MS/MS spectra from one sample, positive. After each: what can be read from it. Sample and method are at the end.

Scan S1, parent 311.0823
85.028 / 10 C4H5O2+
92.050 / 22 C6H6N+
108.045 / 38 C6H6NO+
109.048 / 3
110.060 / 2
125.059 / 3
127.051 / 4 C5H7N2O2+ (loss of C7H8N2O2S)
141.054 / 3
154.062 / 11 C6H8N3O2+ (loss of C6H7NO2S)
155.069 / 9
156.012 / 43 C6H6NO2S+ (loss of C6H9N3O2)
156.078 / 100 C6H10N3O2+ (loss of C6H5NO2S)
157.015 / 3
157.080 / 6
167.107 / 2
173.059 / 9
218.025 / 7 C6H8N3O4S+ (loss of C6H7N)
230.080 / 5
245.105 / 15 C12H13N4O2+ (loss of H2O2S)
311.082 / 18 precursor
Assignment: The ion is C12H15N4O4S+. Likely class: Benzene and substituted derivatives. Estimated probability 1.00. Retention time: 3.9 min.

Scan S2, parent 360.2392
79.054 / 6 C6H7+
85.028 / 100 C4H5O2+
91.054 / 5 C7H7+
93.069 / 6
95.086 / 8 C7H11+
97.065 / 6 C6H9O+
99.044 / 6 C5H7O2+
105.034 / 11 C7H5O+
105.071 / 8 C8H9+
107.084 / 10
109.101 / 6 C8H13+
119.086 / 8 C9H11+
123.084 / 6
131.086 / 13 C10H11+
133.101 / 5 C10H13+
135.081 / 6 C9H11O+
135.118 / 40 C10H15+
136.119 / 5
144.103 / 20 C7H14NO2+
145.104 / 9
149.099 / 7
151.076 / 22 C9H11O2+
153.127 / 35 C10H17O+
163.078 / 10
180.104 / 24
183.120 / 7
199.132 / 18
217.143 / 42 C11H21O4+ (loss of C7H13NO2)
229.122 / 6
231.032 / 17
255.160 / 24 C14H23O4+ (loss of C4H11NO2)
274.100 / 10
283.154 / 10 C15H23O5+ (loss of C3H11NO)
301.166 / 17 C15H25O6+ (loss of C3H9N)
358.260 / 6
360.240 / 82 precursor
Assignment: CAR 11:1;O2, C18H33NO6, [M+H]+; acylcarnitine by its class-specific fragments. Retention time: 3.8 min.

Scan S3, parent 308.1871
79.054 / 5 C6H7+
81.070 / 11 C6H9+
85.028 / 100 C4H5O2+
86.032 / 3
93.070 / 5 C7H9+
105.070 / 6 C8H9+
107.085 / 3
121.102 / 5 C9H13+ (loss of C8H13NO4)
123.044 / 3
123.117 / 6 C9H15+ (loss of C8H11NO4)
131.086 / 4
144.103 / 15 C7H14NO2+ (loss of C10H12O2)
147.081 / 14 C10H11O+ (loss of C7H15NO3)
149.097 / 5 C10H13O+ (loss of C7H13NO3)
157.051 / 13 C7H9O4+ (loss of C10H17N)
165.092 / 6 C10H13O2+ (loss of C7H13NO2)
249.114 / 4 C14H17O4+ (loss of C3H9N)
251.130 / 6 C14H19O4+ (loss of C3H7N)
Assignment: The ion is C17H26NO4+. Likely class: Fatty Acyls. Estimated probability 1.00. Retention time: 3.9 min.

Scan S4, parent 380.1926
81.070 / 8 C6H9+
85.028 / 3
95.085 / 2
107.085 / 4 C8H11+
109.101 / 6 C8H13+
123.117 / 100 C9H15+
124.121 / 8
133.102 / 8 C10H13+
135.117 / 9 C10H15+
141.020 / 3
141.128 / 6 C9H17O+
151.113 / 24 C10H15O+
152.116 / 2
153.128 / 25 C10H17O+
159.030 / 2
167.108 / 3
169.124 / 21 C10H17O2+
171.139 / 11 C10H19O2+
187.134 / 14 C10H19O3+ (loss of C6H11NO6)
277.109 / 3
Assignment: Likely formula C16H26O9 ([M+NH4]+, ion C16H30NO9+). Estimated probability 0.91. Retention time: 3.4 min.

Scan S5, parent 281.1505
84.043 / 2
84.081 / 5 C5H10N+ (loss of C9H11NO4)
130.051 / 4 C5H8NO3+ (loss of C9H13NO)
130.086 / 4
134.097 / 100 C9H12N+ (loss of C5H9NO4)
135.100 / 8
148.113 / 24 C10H14N+ (loss of C4H7NO4)
149.116 / 2
175.125 / 6
176.109 / 20 C11H14NO+ (loss of C3H7NO3)
177.109 / 2
193.135 / 2
197.129 / 20 C10H17N2O2+ (loss of C4H4O2)
198.132 / 2
211.145 / 6 C11H19N2O2+ (loss of C3H2O2)
239.140 / 8 C12H19N2O3+ (loss of C2H2O)
Assignment: The ion is C14H21N2O4+. Estimated probability 0.98. Retention time: 3.6 min.
Possible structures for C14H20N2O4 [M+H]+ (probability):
CC(=O)NC(CCCCn1c(C)ccc1C=O)C(=O)O (in silico), p=0.14
CC(=O)NC1C=CC(CCC(NC(C)=O)C(=O)O)C=C1, p=0.09
CC(=O)NC(CCCCn1cccc1C(C)=O)C(=O)O (in silico), p=0.04
something else, p=0.73

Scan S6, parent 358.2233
85.028 / 100 C4H5O2+
91.054 / 14 C7H7+
93.070 / 7 C7H9+
95.086 / 6 C7H11+
97.065 / 7 C6H9O+
99.045 / 7 C5H7O2+
105.035 / 7 C7H5O+
105.069 / 17 C8H9+
107.086 / 12 C8H11+
109.101 / 18 C8H13+
114.068 / 7
117.071 / 9
119.086 / 12 C9H11+
122.027 / 8
131.086 / 7 C10H11+
133.102 / 83 C10H13+
134.105 / 10
135.117 / 13 C10H15+
137.096 / 6 C9H13O+
143.086 / 8 C11H11+
144.102 / 30 C7H14NO2+
151.113 / 69 C10H15O+
157.049 / 6
159.119 / 10
161.096 / 28 C11H13O+ (loss of C7H19NO5)
162.102 / 8
163.077 / 10 C10H11O2+ (loss of C8H21NO4)
169.122 / 8 C10H17O2+ (loss of C8H15NO4)
179.107 / 41 C11H15O2+ (loss of C7H17NO4)
180.110 / 7
197.118 / 8 C11H17O3+ (loss of C7H15NO3)
206.119 / 13
253.145 / 57 C14H21O4+ (loss of C4H11NO2)
281.143 / 8
356.246 / 15
358.224 / 95 precursor
Assignment: Level 3: CAR 11:2;O2 | C18H31NO6 | [M+H]+. Retention time: 3.6 min.

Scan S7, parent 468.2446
119.086 / 3
123.081 / 6 C8H11O+
137.097 / 5 C9H13O+
141.019 / 5 C6H5O4+
175.149 / 10 C13H19+
185.133 / 6 C14H17+
193.160 / 3
203.144 / 21 C14H19O+
204.148 / 4
221.155 / 100 C14H21O2+
222.158 / 17
239.165 / 22 C14H23O3+
240.170 / 4
257.176 / 10 C14H25O4+
Assignment: Likely formula C20H34O11 ([M+NH4]+, ion C20H38NO11+). Likely class: Fatty Acyls. Estimated probability 0.97. Retention time: 3.8 min.

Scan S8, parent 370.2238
79.054 / 9 C6H7+
81.070 / 6 C6H9+
85.028 / 100 C4H5O2+
91.054 / 9 C7H7+
93.070 / 10 C7H9+
95.049 / 11 C6H7O+
95.085 / 5 C7H11+
97.064 / 9 C6H9O+
97.101 / 6 C7H13+
105.071 / 5 C8H9+
107.050 / 26 C7H7O+
107.086 / 14 C8H11+
117.071 / 7 C9H9+
119.086 / 7 C9H11+
121.102 / 25 C9H13+
129.072 / 7
131.086 / 22 C10H11+
133.101 / 7 C10H13+
135.082 / 5 C9H11O+
135.117 / 24 C10H15+
139.112 / 29 C9H15O+
144.103 / 36 C7H14NO2+
145.066 / 8
145.102 / 61 C11H13+
147.082 / 11 C10H11O+
149.097 / 15 C10H13O+
155.086 / 16 C12H11+
157.051 / 9
157.123 / 12 C9H17O2+
163.113 / 32 C11H15O+
173.097 / 52 C12H13O+ (loss of C7H19NO5)
174.100 / 5
191.108 / 74 C12H15O2+ (loss of C7H17NO4)
192.113 / 10
293.141 / 9 C16H21O5+ (loss of C3H11NO)
370.224 / 96 precursor
Assignment: Level 3: CAR 12:3;O2 | C19H31NO6 | [M+H]+. Retention time: 3.7 min.

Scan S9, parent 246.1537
67.055 / 12 C5H7+ (loss of C7H17NO2S)
69.070 / 3
71.048 / 3
79.055 / 10 C6H7+ (loss of C6H17NO2S)
81.069 / 23 C6H9+ (loss of C6H15NO2S)
83.050 / 4
85.066 / 4 C5H9O+ (loss of C7H15NOS)
91.054 / 11 C7H7+ (loss of C5H17NO2S)
93.068 / 3
95.049 / 3
95.085 / 3
97.065 / 4 C6H9O+ (loss of C6H15NOS)
105.045 / 2
105.069 / 23 C8H9+ (loss of C4H15NO2S)
106.071 / 2
107.050 / 3
107.086 / 29 C8H11+ (loss of C4H13NO2S)
109.064 / 4
109.101 / 100 C8H13+ (loss of C4H11NO2S)
110.106 / 4
117.069 / 4
121.101 / 4 C9H13+ (loss of C3H11NO2S)
123.081 / 3
123.117 / 9 C9H15+ (loss of C3H9NO2S)
127.078 / 2
131.088 / 3
133.102 / 26 C10H13+ (loss of C2H11NO2S)
141.073 / 3
147.119 / 4
151.112 / 13 C10H15O+ (loss of C2H9NOS)
165.127 / 4
175.113 / 6
Assignment: The ion is C12H24NO2S+. Estimated probability 0.97. Retention time: 4.0 min.

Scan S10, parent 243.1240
79.054 / 16 C6H7+ (loss of C6H12O5)
81.035 / 7 C5H5O+ (loss of C7H14O4)
83.049 / 7 C5H7O+ (loss of C7H12O4)
91.054 / 52 C7H7+ (loss of C5H12O5)
93.070 / 22 C7H9+ (loss of C5H10O5)
95.085 / 12 C7H11+ (loss of C5H8O5)
105.045 / 12
105.070 / 51 C8H9+ (loss of C4H10O5)
107.049 / 26 C7H7O+ (loss of C5H12O4)
107.085 / 10
109.102 / 10 C8H13+ (loss of C4H6O5)
111.043 / 11
117.070 / 26 C9H9+ (loss of C3H10O5)
119.086 / 100 C9H11+ (loss of C3H8O5)
121.066 / 15 C8H9O+ (loss of C4H10O4)
121.101 / 12 C9H13+ (loss of C3H6O5)
125.059 / 22 C7H9O2+ (loss of C5H10O3)
128.062 / 21 C10H8+•
129.072 / 17
131.084 / 9
133.102 / 20 C10H13+ (loss of C2H6O5)
135.081 / 11 C9H11O+ (loss of C3H8O4)
135.117 / 7 C10H15+ (loss of C2H4O5)
137.097 / 29 C9H13O+ (loss of C3H6O4)
143.086 / 18 C11H11+ (loss of CH8O5)
145.068 / 10
145.102 / 12 C11H13+ (loss of CH6O5)
147.082 / 75 C10H11O+ (loss of C2H8O4)
148.084 / 9
151.112 / 7 C10H15O+ (loss of C2H4O4)
161.098 / 42
163.113 / 9 C11H15O+ (loss of CH4O4)
165.092 / 23 C10H13O2+ (loss of C2H6O3)
170.061 / 10
189.093 / 14
191.107 / 11
Assignment: Likely formula C12H18O5 ([M+H]+, ion C12H19O5+). Estimated probability 0.92. Retention time: 3.5 min.

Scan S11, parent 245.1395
79.054 / 23 C6H7+ (loss of C6H14O5)
81.070 / 23 C6H9+ (loss of C6H12O5)
83.049 / 8 C5H7O+ (loss of C7H14O4)
91.055 / 20 C7H7+ (loss of C5H14O5)
93.070 / 23 C7H9+ (loss of C5H12O5)
95.087 / 6
105.070 / 15 C8H9+ (loss of C4H12O5)
107.049 / 13 C7H7O+ (loss of C5H14O4)
107.085 / 44 C8H11+ (loss of C4H10O5)
111.044 / 7 C6H7O2+ (loss of C6H14O3)
115.055 / 10 C9H7+ (loss of C3H14O5)
117.070 / 9 C9H9+ (loss of C3H12O5)
119.086 / 22 C9H11+ (loss of C3H10O5)
121.066 / 22
121.101 / 100 C9H13+ (loss of C3H8O5)
122.104 / 8
123.081 / 11 C8H11O+ (loss of C4H10O4)
129.070 / 7 C10H9+ (loss of C2H12O5)
131.086 / 49 C10H11+ (loss of C2H10O5)
133.102 / 9
135.082 / 6
135.117 / 12 C10H15+ (loss of C2H6O5)
139.112 / 9 C9H15O+ (loss of C3H6O4)
145.102 / 21 C11H13+ (loss of CH8O5)
147.116 / 9
149.097 / 57 C10H13O+ (loss of C2H8O4)
150.101 / 7
155.087 / 9
157.100 / 6
163.112 / 18 C11H15O+ (loss of CH6O4)
167.071 / 31 C9H11O3+ (loss of C3H10O2)
167.108 / 44 C10H15O2+ (loss of C2H6O3)
170.061 / 32
173.096 / 18 C12H13O+ (loss of H8O4)
191.109 / 16
209.118 / 7 C12H17O3+ (loss of 2 H2O)
Assignment: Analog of 12-hydroxyjasmonic acid (O=C(O)CC1CCC(=O)C1CC=CCCO); mass difference +18.0106, +H2O. Ion formula C12H21O5+. The formula is firmer than the structure. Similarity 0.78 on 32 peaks. Retention time: 3.7 min.

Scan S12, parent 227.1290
73.028 / 15 C3H5O2+ (loss of C9H14O2)
79.054 / 47 C6H7+ (loss of C6H12O4)
81.033 / 12 C5H5O+ (loss of C7H14O3)
81.070 / 100 C6H9+ (loss of C6H10O4)
85.028 / 17 C4H5O2+ (loss of C8H14O2)
91.054 / 32 C7H7+ (loss of C5H12O4)
93.070 / 28 C7H9+ (loss of C5H10O4)
95.049 / 18 C6H7O+ (loss of C6H12O3)
99.045 / 11 C5H7O2+ (loss of C7H12O2)
105.043 / 9
105.070 / 15 C8H9+ (loss of C4H10O4)
107.049 / 18 C7H7O+ (loss of C5H12O3)
107.086 / 18 C8H11+ (loss of C4H8O4)
109.064 / 13 C7H9O+ (loss of C5H10O3)
117.070 / 20 C9H9+ (loss of C3H10O4)
119.086 / 20 C9H11+ (loss of C3H8O4)
121.065 / 49 C8H9O+ (loss of C4H10O3)
121.101 / 32 C9H13+ (loss of C3H6O4)
125.061 / 7
129.070 / 10 C10H9+ (loss of C2H10O4)
131.086 / 23 C10H11+ (loss of C2H8O4)
133.100 / 8
135.084 / 7
135.117 / 10 C10H15+ (loss of C2H4O4)
145.101 / 30 C11H13+ (loss of CH6O4)
147.082 / 7 C10H11O+ (loss of C2H8O3)
147.115 / 7
149.097 / 29 C10H13O+ (loss of C2H6O3)
155.088 / 8
163.113 / 18
167.070 / 24 C9H11O3+ (loss of C3H8O)
167.110 / 8
169.124 / 38
173.096 / 11 C12H13O+ (loss of 3 H2O)
185.071 / 7
191.109 / 14
Assignment: Likely formula C12H18O4 ([M+H]+, ion C12H19O4+). Estimated probability 0.91. Retention time: 3.7 min.
Possible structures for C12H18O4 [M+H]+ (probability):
12-hydroxyjasmonic acid, O=C(O)CC1CCC(=O)C1CC=CCCO, p=0.22
4'-hydroxyjasmonic acid, CC(O)C=CCC1C(=O)CCC1CC(=O)O, p=0.07
CCC=CCC(O)C1CC2OC(=O)CC2O1, p=0.04
Dendrodolide F, CC1CC=CC(O)CC=CC(O)CC(=O)O1, p=0.04
Phialocetone A, CC1CC=CCCC(O)C(O)C=CC(=O)O1, p=0.03
something else, p=0.60

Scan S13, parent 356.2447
79.056 / 6
81.070 / 7 C6H9+
85.028 / 100 C4H5O2+
91.054 / 9 C7H7+
93.069 / 8
95.086 / 9 C7H11+
97.064 / 8
107.085 / 9 C8H11+
108.045 / 5 C6H6NO+
109.101 / 6 C8H13+
111.080 / 10 C7H11O+
119.085 / 23 C9H11+
131.086 / 5 C10H11+
133.102 / 13 C10H13+
135.118 / 35 C10H15+
137.096 / 19 C9H13O+
144.102 / 22 C7H14NO2+
149.097 / 5 C10H13O+
149.133 / 15 C11H17+
153.129 / 18
156.012 / 15
156.077 / 24
157.051 / 4
159.118 / 14
161.134 / 14 C12H17+ (loss of C7H17NO5)
177.129 / 27
179.142 / 4
180.101 / 7
195.138 / 23 C12H19O2+ (loss of C7H15NO3)
218.024 / 4
245.105 / 5
276.160 / 7 C16H22NO3+ (loss of C3H12O2)
281.176 / 5 C16H25O4+ (loss of C3H9NO)
297.174 / 5
311.083 / 29
356.244 / 63 precursor
Assignment: Fragments are those of a acylcarnitine. Mass fits CAR 12:2;O, C19H33NO5, as [M+H]+. Retention time: 3.9 min.

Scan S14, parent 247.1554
79.054 / 11 C6H7+ (loss of C6H16O5)
81.069 / 30 C6H9+ (loss of C6H14O5)
91.054 / 22 C7H7+ (loss of C5H16O5)
93.070 / 18 C7H9+ (loss of C5H14O5)
95.050 / 9 C6H7O+ (loss of C6H16O4)
95.086 / 11 C7H11+ (loss of C5H12O5)
97.064 / 11 C6H9O+ (loss of C6H14O4)
105.070 / 35 C8H9+ (loss of C4H14O5)
107.050 / 7 C7H7O+ (loss of C5H16O4)
107.086 / 15 C8H11+ (loss of C4H12O5)
109.065 / 18 C7H9O+ (loss of C5H14O4)
109.101 / 6 C8H13+ (loss of C4H10O5)
117.070 / 7 C9H9+ (loss of C3H14O5)
119.086 / 35 C9H11+ (loss of C3H12O5)
121.065 / 6 C8H9O+ (loss of C4H14O4)
121.101 / 34 C9H13+ (loss of C3H10O5)
123.081 / 6 C8H11O+ (loss of C4H12O4)
123.117 / 22 C9H15+ (loss of C3H8O5)
129.070 / 17 C10H9+ (loss of C2H14O5)
131.086 / 20 C10H11+ (loss of C2H12O5)
133.102 / 28 C10H13+ (loss of C2H10O5)
135.082 / 5 C9H11O+ (loss of C3H12O4)
145.102 / 13 C11H13+ (loss of CH10O5)
147.082 / 7 C10H11O+ (loss of C2H12O4)
147.118 / 100 C11H15+ (loss of CH8O5)
148.122 / 7
149.097 / 22 C10H13O+ (loss of C2H10O4)
151.112 / 5 C10H15O+ (loss of C2H8O4)
157.102 / 49 C12H13+ (loss of H10O5)
163.113 / 5
165.129 / 28 C11H17O+ (loss of CH6O4)
173.098 / 6
175.113 / 52 C12H15O+ (loss of H8O4)
176.116 / 7
193.124 / 17 C12H17O2+ (loss of 3 H2O)
229.146 / 8
Assignment: Likely formula C12H22O5 ([M+H]+, ion C12H23O5+). Estimated probability 0.94. Retention time: 3.7 min.
Possible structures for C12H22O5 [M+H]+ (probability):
3-hydroxydodecanedioic acid, O=C(O)CCCCCCCCC(O)CC(=O)O, p=0.30
6-hydroxydodecanedioic acid, O=C(O)CCCCCC(O)CCCCC(=O)O, p=0.08
5-hydroxydodecanedioic acid, O=C(O)CCCCCCC(O)CCCC(=O)O, p=0.05
something else, p=0.57

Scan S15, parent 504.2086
141.019 / 2
151.076 / 2
153.056 / 8 C8H9O3+
154.062 / 2
185.082 / 3
197.082 / 100 C10H13O4+
198.085 / 13
203.111 / 3
261.113 / 4
293.140 / 11 C16H21O5+
294.144 / 2
295.153 / 2
Assignment: Likely formula C22H30O12 ([M+NH4]+, ion C22H34NO12+). Estimated probability 0.99. Retention time: 3.6 min.

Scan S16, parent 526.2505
83.085 / 4
85.029 / 8 C4H5O2+
113.023 / 5 C5H5O3+
131.035 / 6
141.019 / 100 C6H5O4+
142.023 / 7
148.006 / 3
159.030 / 36 C6H7O5+
160.033 / 3
165.091 / 2
176.058 / 3
177.040 / 11 C6H9O6+
271.210 / 3
277.216 / 2
287.200 / 3
295.157 / 2
295.207 / 2
297.167 / 2
301.182 / 4
307.165 / 3
313.217 / 3
331.227 / 6 C21H31O3+ (loss of CH9NO10)
347.224 / 2
349.198 / 3
349.237 / 12 C21H33O4+ (loss of CH7NO9)
350.242 / 2
351.215 / 2
412.284 / 4
Assignment: Likely formula C22H36O13 ([M+NH4]+, ion C22H40NO13+). Estimated probability 0.92. Retention time: 3.9 min.

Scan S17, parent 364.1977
81.071 / 3
85.028 / 6 C4H5O2+
91.054 / 4
93.070 / 25 C7H9+
95.013 / 4
95.086 / 16 C7H11+
103.039 / 2
105.070 / 3
107.086 / 62 C8H11+
108.089 / 5
109.101 / 3
113.024 / 12 C5H5O3+
131.034 / 5 C5H7O4+
135.118 / 100 C10H15+
136.121 / 8
137.133 / 7 C10H17+
141.019 / 50 C6H5O4+
142.022 / 3
153.129 / 44 C10H17O+
154.132 / 4
159.030 / 11 C6H7O5+
165.129 / 2
177.129 / 2
265.146 / 2
293.140 / 2
Assignment: Likely formula C16H26O8 ([M+NH4]+, ion C16H30NO8+). Estimated probability 0.98. Retention time: 3.6 min.

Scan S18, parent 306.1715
85.028 / 100 C4H5O2+
86.032 / 5
91.054 / 9 C7H7+
93.070 / 3
105.070 / 3
107.086 / 2
115.054 / 5 C9H7+ (loss of C8H17NO4)
119.085 / 8 C9H11+ (loss of C8H13NO4)
121.102 / 5 C9H13+ (loss of C8H11NO4)
144.102 / 10 C7H14NO2+ (loss of C10H10O2)
145.066 / 79 C10H9O+ (loss of C7H15NO3)
145.101 / 2
146.069 / 5
147.081 / 3
147.117 / 3
160.113 / 3
162.129 / 2
163.076 / 37 C10H11O2+ (loss of C7H13NO2)
163.112 / 3
164.082 / 3
171.117 / 2
173.097 / 2
179.119 / 2
180.103 / 5 C10H14NO2+ (loss of C7H10O2)
187.114 / 3
233.119 / 2
244.230 / 3
247.098 / 23 C14H15O4+ (loss of C3H9N)
306.172 / 8 precursor
Assignment: The ion is C17H24NO4+. Estimated probability 1.00. Retention time: 3.8 min.

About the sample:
Organism or sample type: Homo sapiens
Instrument: impact
Preparation in this study: C18 reversed-phase UHPLC on a Bruker Maxis Impact, positive polarity LC-MS/MS. Solvent blanks, standard mixes and swab blanks run alongside samples.
Clinical group: type 1 diabetes
Material: Urine
Method: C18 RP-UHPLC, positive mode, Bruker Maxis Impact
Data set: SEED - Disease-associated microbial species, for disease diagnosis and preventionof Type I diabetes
Tags: SEED Grants, GNPS, Metabolomics, Type 1 Diabetes
MassIVE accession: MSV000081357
